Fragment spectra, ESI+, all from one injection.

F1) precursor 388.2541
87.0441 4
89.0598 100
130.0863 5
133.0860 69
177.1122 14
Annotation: Octaethylene glycol, OCCOCCOCCOCCOCCOCCOCCOCCO; C16H34O9, [M+NH4]+. No standard was run. Likely class: Organooxygen compounds. RT 1.0 min.
Peaks:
  89.0598 = C4H9O2+
  133.0860 = C6H13O3+
  177.1122 = C8H17O4+
Chance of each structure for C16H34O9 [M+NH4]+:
  Octaethylene glycol, OCCOCCOCCOCCOCCOCCOCCOCCO, p=0.91
  not listed, p=0.09

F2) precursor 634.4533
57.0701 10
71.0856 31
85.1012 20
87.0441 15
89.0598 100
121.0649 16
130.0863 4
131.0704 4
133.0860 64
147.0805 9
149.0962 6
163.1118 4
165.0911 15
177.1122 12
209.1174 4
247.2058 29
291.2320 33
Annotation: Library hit: Nonoxynol-9; C33H60O10; [M+NH4]+; CCCCCCCCCc1ccc(OCCOCCOCCOCCOCCOCCOCCOCCOCCO)cc1. Class: Phenol ethers. RT 0.9 min.
Peaks:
  57.0701 = C4H9+
  71.0856 = C5H11+
  85.1012 = C6H13+
  87.0441 = C4H7O2+
  89.0598 = C4H9O2+
  121.0649 = C8H9O+
  131.0704 = C6H11O3+
  133.0860 = C6H13O3+
  147.0805 = C10H11O+
  149.0962 = C10H13O+
  163.1118 = C11H15O+
  165.0911 = C10H13O2+
  177.1122 = C8H17O4+
  209.1174 = C12H17O3+
  247.2058 = C17H27O+
  291.2320 = C19H31O2+

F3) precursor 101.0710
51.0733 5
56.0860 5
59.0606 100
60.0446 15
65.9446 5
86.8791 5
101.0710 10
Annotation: The ion is C4H9N2O+. RT 0.5 min.
Peaks:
  59.0606 = C2H7N2+
  60.0446 = C2H6NO+
  101.0710 = C4H9N2O+ precursor

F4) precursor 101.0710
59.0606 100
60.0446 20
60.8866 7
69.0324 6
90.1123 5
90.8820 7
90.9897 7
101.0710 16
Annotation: The ion is C4H9N2O+. RT 0.1 min.
Peaks:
  59.0606 = C2H7N2+
  60.0446 = C2H6NO+
  101.0710 = C4H9N2O+ precursor

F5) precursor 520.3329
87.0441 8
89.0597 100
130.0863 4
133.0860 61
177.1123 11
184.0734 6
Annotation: undecaethylene glycol, C22H46O12, [M+NH4]+, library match (level 2). SMILES OCCOCCOCCOCCOCCOCCOCCOCCOCCOCCOCCO. RT 1.1 min.
Peaks:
  87.0441 = C4H7O2+
  89.0597 = C4H9O2+
  133.0860 = C6H13O3+
  177.1123 = C8H17O4+

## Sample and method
Species: Komagataella phaffii
MS platform: Q Exactive HF
Preparation in this study: SeQuant ZIC-pHILIC column (150x2.1 mm, 5 um); A: 90% ammonium bicarbonate pH 9.2 / 10% ACN, B: ACN; Q Exactive HF, positive mode, DDA with inclusion list, NCE 10 and 30.
Method: ZIC-pHILIC positive DDA, NCE 30
Study: Komagataella phaffii metabolites Zic-pHILIC
